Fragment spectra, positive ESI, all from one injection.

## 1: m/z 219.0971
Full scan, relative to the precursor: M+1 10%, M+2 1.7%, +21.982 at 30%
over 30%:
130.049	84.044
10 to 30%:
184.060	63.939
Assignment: The ion is C8H15N2O5+. Likely class: Carboxylic acids and derivatives. Eluted at 7.4 min. Collision energy 50.
Ranked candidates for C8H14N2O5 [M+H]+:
Alanine glutamate, CC(N)C(=O)NC(CCC(=O)O)C(=O)O, p=0.15
CC(NC(=O)CCC(N)C(=O)O)C(=O)O, p=0.06
not listed, p=0.79
Peak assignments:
84.044 C4H6NO+
130.049 C5H8NO3+
184.060 C8H10NO4+

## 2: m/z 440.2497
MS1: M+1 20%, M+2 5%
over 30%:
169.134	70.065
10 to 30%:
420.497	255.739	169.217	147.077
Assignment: Likely formula C20H33N5O6 ([M+H]+, ion C20H34N5O6+). Likely class: Polypeptides. Eluted at 8.2 min. Collision energy 50.
Ranked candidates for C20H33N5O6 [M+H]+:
CC(C)C(N)C(=O)N1CCCC1C(=O)N1CCCC1C(=O)NC(CCC(N)=O)C(=O)O (in silico), p=0.08
CC(C)C(NC(=O)C1CCCN1C(=O)C1CCCN1)C(=O)NC(CCC(N)=O)C(=O)O (in silico), p=0.06
not listed, p=0.86
Peak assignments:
70.065 C4H8N+
147.077 C5H11N2O3+
169.134 C9H17N2O+

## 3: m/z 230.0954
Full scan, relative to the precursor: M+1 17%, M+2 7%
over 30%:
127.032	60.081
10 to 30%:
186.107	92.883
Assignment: The ion is C9H16N3O2S+. Likely class: Carboxylic acids and derivatives. Eluted at 8.8 min. Collision energy 50.
Peak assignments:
60.081 C3H10N+
127.032 C5H7N2S+
186.107 C8H16N3S+

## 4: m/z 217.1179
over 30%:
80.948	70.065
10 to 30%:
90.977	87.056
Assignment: The ion is C9H17N2O4+. Likely class: Carboxylic acids and derivatives. Eluted at 9.3 min. Collision energy 50.
Ranked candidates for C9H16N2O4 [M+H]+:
2,5-Bis(acetylamino)pentanoic acid, CC(=O)NCCCC(NC(C)=O)C(=O)O, p=0.17
not listed, p=0.83
Peak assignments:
70.065 C4H8N+

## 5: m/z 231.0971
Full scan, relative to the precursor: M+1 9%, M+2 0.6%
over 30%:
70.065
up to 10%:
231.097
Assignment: The ion is C9H15N2O5+. Likely class: Carboxylic acids and derivatives. Eluted at 10.6 min. Collision energy 50.
Peak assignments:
70.065 C4H8N+
231.097 C9H15N2O5+ (precursor)

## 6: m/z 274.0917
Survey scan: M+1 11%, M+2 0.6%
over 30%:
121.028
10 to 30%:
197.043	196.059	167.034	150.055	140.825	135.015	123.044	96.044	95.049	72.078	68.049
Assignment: The ion is C11H16NO7+. Likely class: Carboxylic acids and derivatives. Eluted at 10.8 min. Collision energy 50.
Ranked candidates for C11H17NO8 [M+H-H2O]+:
5-N-Acetyl-2-deoxy-2,3-didehydro-neuraminic acid, CC(=O)NC1C(O)C=C(C(=O)O)OC1C(O)C(O)CO, p=0.30
not listed, p=0.70
Peak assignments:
68.049 C4H6N+
95.049 C6H7O+
96.044 C5H6NO+
121.028 C7H5O2+
123.044 C7H7O2+
150.055 C8H8NO2+
167.034 C8H7O4+
196.059 C9H10NO4+
197.043 C9H9O5+

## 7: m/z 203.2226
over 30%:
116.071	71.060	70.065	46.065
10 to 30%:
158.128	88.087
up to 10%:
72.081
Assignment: The ion is C10H27N4+. Eluted at 10.9 min. Collision energy 50.
Ranked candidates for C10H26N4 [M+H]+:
Spermine, NCCCNCCCCNCCCN, p=0.20
not listed, p=0.80
Peak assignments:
46.065 C2H8N+
70.065 C4H8N+
71.060 C3H7N2+
72.081 C4H10N+
88.087 C3H10N3+

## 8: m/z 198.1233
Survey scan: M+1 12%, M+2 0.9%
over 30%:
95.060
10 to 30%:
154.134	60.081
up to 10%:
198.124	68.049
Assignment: The ion is C9H16N3O2+. Likely class: Carboxylic acids and derivatives. Eluted at 11.0 min. Collision energy 50.
Peak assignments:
60.081 C3H10N+
68.049 C4H6N+
95.060 C5H7N2+
154.134 C8H16N3+
198.124 C9H16N3O2+ (precursor)

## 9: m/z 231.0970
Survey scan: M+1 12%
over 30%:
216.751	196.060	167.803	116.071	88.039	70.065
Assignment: The ion is C9H15N2O5+. Likely class: Carboxylic acids and derivatives. Eluted at 11.0 min. Collision energy 50.
Peak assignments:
70.065 C4H8N+
88.039 C3H6NO2+
116.071 C5H10NO2+
196.060 C9H10NO4+

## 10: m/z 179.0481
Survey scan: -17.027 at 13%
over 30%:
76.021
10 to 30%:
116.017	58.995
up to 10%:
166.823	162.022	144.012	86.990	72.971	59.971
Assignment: The ion is C5H11N2O3S+. Likely class: Carboxylic acids and derivatives. Eluted at 11.3 min. Collision energy 50.
Peak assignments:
58.995 C2H3S+
76.021 C2H6NS+
86.990 C3H3OS+
116.017 C4H6NOS+
144.012 C5H6NO2S+
162.022 C5H8NO3S+

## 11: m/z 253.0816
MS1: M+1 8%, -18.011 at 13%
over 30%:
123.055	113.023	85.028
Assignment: The ion is C11H13N2O5+. Eluted at 12.4 min. Collision energy 50.
Peak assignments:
85.028 C4H5O2+
113.023 C5H5O3+
123.055 C6H7N2O+

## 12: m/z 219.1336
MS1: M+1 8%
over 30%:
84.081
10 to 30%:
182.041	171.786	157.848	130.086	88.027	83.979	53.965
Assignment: The ion is C9H19N2O4+. Likely class: Carboxylic acids and derivatives. Eluted at 12.9 min. Collision energy 50.
Peak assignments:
84.081 C5H10N+
130.086 C6H12NO2+

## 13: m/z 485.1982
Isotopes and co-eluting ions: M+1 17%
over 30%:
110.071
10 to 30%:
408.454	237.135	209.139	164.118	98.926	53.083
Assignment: Likely formula C19H28N6O9 ([M+H]+, ion C19H29N6O9+). Likely class: Polypeptides. Eluted at 13.3 min. Collision energy 50.
Ranked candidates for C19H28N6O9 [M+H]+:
CC(C)C(NC(=O)C(N)Cc1cnc[nH]1)C(=O)NC(CC(=O)O)C(=O)NC(CC(=O)O)C(=O)O (in silico), p=0.14
not listed, p=0.86
Peak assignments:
110.071 C5H8N3+
164.118 C9H14N3+
209.139 C10H17N4O+

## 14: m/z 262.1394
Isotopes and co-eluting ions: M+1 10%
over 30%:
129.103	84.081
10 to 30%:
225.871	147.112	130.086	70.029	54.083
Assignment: Likely formula C10H19N3O5 ([M+H]+, ion C10H20N3O5+). Likely class: Carboxylic acids and derivatives. Eluted at 13.5 min. Collision energy 50.
Ranked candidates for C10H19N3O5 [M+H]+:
Aspartylysine, NCCCCC(NC(=O)CC(N)C(=O)O)C(=O)O, p=0.48
Alpha-Aspartyl-lysine, NCCCCC(NC(=O)C(N)CC(=O)O)C(=O)O, p=0.03
not listed, p=0.49
Peak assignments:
70.029 C3H4NO+
84.081 C5H10N+
129.103 C6H13N2O+
130.086 C6H12NO2+
147.112 C6H15N2O2+

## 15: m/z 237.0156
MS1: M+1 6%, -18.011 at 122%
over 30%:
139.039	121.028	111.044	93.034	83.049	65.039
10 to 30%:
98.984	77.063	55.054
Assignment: The ion is C7H10O7P+. Eluted at 13.7 min. Collision energy 50.
Ranked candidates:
shikimate-3-phosphate, O=C(O)C1=CC(OP(=O)(O)O)C(O)C(O)C1 as [M+H-H2O]+, p=0.24
O=C1C=C(COP(=O)(O)O)C(O)C2OC12 as [M+H]+ (in silico), p=0.05
not listed, p=0.71
Peak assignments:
55.054 C4H7+
65.039 C5H5+
83.049 C5H7O+
93.034 C6H5O+
98.984 H4O4P+
111.044 C6H7O2+
121.028 C7H5O2+
139.039 C7H7O3+

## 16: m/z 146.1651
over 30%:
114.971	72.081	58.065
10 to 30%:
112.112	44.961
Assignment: Likely formula C7H19N3 ([M+H]+, ion C7H20N3+). Likely class: Organonitrogen compounds. Eluted at 17.7 min. Collision energy 50.
Ranked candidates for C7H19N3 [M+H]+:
spermidine, NCCCCNCCCN, p=0.30
not listed, p=0.70
Peak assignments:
58.065 C3H8N+
72.081 C4H10N+

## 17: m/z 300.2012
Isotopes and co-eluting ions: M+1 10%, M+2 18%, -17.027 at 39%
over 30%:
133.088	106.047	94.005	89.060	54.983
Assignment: The ion is C12H30NO7+. This ion alone may not settle the call. Eluted at 19.6 min. Collision energy 50.
Peak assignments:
89.060 C4H9O2+

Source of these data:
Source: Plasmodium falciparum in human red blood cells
Mass spectrometer: Thermo Orbitrap Exploris 240
Run details: treatment: vehicle (DMSO); health: infected; time: 12 h; strain: PfD7-GFP; material: red blood cells; chromatography: HILIC; Atlantis Premier BEH Z-HILIC (100 x 2.1mm, 1.7um)
Title: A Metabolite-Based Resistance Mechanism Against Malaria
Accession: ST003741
